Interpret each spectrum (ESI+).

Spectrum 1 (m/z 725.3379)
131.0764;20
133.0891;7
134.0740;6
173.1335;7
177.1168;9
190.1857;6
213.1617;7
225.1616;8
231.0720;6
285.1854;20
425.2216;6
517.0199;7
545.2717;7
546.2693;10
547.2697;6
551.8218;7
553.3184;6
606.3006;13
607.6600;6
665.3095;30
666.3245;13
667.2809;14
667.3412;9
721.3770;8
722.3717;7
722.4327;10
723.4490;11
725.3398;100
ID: Best formula C39H45FN8O3S as [M+H]+; not identified further. tR 5.5 min.
Peak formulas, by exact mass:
- 134.0740 = C4H12N3S+
- 173.1335 = C10H18FO+
- 177.1168 = C6H17N4S+
- 225.1616 = C9H22FN2O3+
- 665.3095 = C38H42FN6O2S+ loss of CH4N2O
- 667.2809 = C37H40FN6O3S+ loss of C2H6N2
- 667.3412 = C38H46FN7OS+•
- 725.3398 = precursor

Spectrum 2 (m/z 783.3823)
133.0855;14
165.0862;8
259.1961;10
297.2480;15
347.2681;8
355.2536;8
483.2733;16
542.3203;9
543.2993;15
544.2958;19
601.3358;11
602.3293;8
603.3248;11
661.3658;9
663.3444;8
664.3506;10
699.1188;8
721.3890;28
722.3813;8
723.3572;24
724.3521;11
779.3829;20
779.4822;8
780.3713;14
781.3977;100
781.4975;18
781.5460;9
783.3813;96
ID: Unknown. tR 6.0 min.

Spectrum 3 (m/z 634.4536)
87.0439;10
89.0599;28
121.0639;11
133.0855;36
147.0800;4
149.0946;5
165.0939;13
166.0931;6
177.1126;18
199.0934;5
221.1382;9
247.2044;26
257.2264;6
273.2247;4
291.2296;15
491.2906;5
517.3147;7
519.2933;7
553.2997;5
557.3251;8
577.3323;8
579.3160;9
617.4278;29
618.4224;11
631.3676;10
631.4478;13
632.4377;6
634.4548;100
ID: The ion is C33H64NO10+. tR 6.4 min.
Peak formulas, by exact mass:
- 87.0439 = C4H7O2+
- 89.0599 = C4H9O2+
- 121.0639 = C8H9O+
- 147.0800 = C10H11O+
- 177.1126 = C8H17O4+
- 221.1382 = C10H21O5+
- 247.2044 = C17H27O+
- 257.2264 = C19H29+
- 291.2296 = C19H31O2+
- 617.4278 = C33H61O10+ loss of NH3
- 618.4224 = C32H60NO10+ loss of CH4
- 634.4548 = precursor

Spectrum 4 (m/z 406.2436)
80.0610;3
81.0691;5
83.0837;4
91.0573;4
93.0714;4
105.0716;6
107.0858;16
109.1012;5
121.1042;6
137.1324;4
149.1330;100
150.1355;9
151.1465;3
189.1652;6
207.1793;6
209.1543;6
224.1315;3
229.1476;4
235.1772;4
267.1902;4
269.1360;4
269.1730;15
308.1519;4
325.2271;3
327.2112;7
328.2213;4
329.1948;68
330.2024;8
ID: Likely formula C19H32O8 ([M+NH4]+, ion C19H36NO8+). Class: Carboxylic acids and derivatives. tR 5.2 min.
Peak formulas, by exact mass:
- 81.0691 = C6H9+
- 107.0858 = C8H11+
- 109.1012 = C8H13+
- 149.1330 = C11H17+
- 209.1543 = C13H21O2+ loss of C6H15NO6
- 269.1730 = C15H25O4+ loss of C4H11NO4
- 329.1948 = C17H29O6+ loss of C2H7NO2

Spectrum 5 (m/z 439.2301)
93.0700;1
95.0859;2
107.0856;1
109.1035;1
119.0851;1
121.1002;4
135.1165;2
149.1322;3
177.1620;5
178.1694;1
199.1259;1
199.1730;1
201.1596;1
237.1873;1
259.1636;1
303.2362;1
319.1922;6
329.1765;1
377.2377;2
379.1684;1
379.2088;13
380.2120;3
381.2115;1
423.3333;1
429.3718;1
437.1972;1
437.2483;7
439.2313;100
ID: Likely formula C21H36O8 ([M+Na]+, ion C21H36NaO8+). Class: Carboxylic acids and derivatives. tR 5.7 min.
Peak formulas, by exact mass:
- 93.0700 = C7H9+
- 95.0859 = C7H11+
- 107.0856 = C8H11+
- 119.0851 = C9H11+
- 121.1002 = C9H13+
- 135.1165 = C10H15+
- 149.1322 = C11H17+
- 379.2088 = C19H32NaO6+ loss of C2H4O2
- 439.2313 = precursor

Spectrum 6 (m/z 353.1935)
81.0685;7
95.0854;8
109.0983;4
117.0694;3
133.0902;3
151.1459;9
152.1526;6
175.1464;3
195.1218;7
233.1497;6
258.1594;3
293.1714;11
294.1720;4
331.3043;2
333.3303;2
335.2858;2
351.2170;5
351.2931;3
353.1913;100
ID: Likely formula C17H30O6 ([M+Na]+, ion C17H30NaO6+). tR 5.7 min.
Ranked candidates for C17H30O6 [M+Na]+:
- CCCCCCCCC(OC(C)=O)C(COC(C)=O)OC(C)=O (in silico), p=5%
- 2,2-bis(acetyloxymethyl)nonyl acetate, CCCCCCCC(COC(C)=O)(COC(C)=O)COC(C)=O, p=5%
- none of these, p=90%
Peak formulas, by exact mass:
- 95.0854 = C7H11+
- 117.0694 = C9H9+
- 195.1218 = C8H19O5+ loss of C9H11NaO
- 233.1497 = C13H22NaO2+ loss of C4H8O4
- 293.1714 = C15H26NaO4+ loss of C2H4O2
- 353.1913 = precursor

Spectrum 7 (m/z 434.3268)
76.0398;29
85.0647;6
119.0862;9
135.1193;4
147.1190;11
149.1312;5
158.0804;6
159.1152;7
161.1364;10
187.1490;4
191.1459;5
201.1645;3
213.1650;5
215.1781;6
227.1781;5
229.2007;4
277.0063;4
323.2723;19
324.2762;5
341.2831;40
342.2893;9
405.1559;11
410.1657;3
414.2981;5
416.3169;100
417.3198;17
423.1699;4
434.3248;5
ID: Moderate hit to Glycolithocholic acid, CC(CCC(=O)NCC(=O)O)C1CCC2C3CCC4CC(O)CCC4(C)C3CCC12C; C26H43NO4 as [M+H]+. The formula is firmer than the structure. (Lipids and lipid-like molecules > Steroids and steroid derivatives). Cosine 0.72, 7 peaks. tR 5.3 min.
Peak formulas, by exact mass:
- 76.0398 = C2H6NO2+
- 85.0647 = C5H9O+
- 323.2723 = C24H35+ loss of C2H9NO4
- 341.2831 = C24H37O+ loss of C2H7NO3
- 416.3169 = C26H42NO3+ loss of H2O
- 434.3248 = precursor

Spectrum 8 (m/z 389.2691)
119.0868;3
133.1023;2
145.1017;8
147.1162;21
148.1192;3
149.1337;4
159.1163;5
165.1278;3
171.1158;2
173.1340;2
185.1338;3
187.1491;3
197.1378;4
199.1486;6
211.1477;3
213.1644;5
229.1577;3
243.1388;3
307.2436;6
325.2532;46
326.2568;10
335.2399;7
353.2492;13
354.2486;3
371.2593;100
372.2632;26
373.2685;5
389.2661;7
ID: The ion is C24H37O4+. Class: Steroids and steroid derivatives. tR 5.1 min.
Peak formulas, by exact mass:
- 145.1017 = C11H13+
- 147.1162 = C11H15+
- 159.1163 = C12H15+
- 199.1486 = C15H19+ loss of C9H18O4
- 213.1644 = C16H21+ loss of C8H16O4
- 325.2532 = C23H33O+ loss of CH2O2 + H2O
- 371.2593 = C24H35O3+ loss of H2O
- 389.2661 = precursor

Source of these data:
Source: Homo sapiens
MS platform: maXis
Study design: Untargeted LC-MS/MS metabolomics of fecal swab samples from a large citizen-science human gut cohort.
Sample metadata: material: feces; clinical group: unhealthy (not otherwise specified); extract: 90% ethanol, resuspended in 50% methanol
Dataset: AmericanGut3K dataset
Accession: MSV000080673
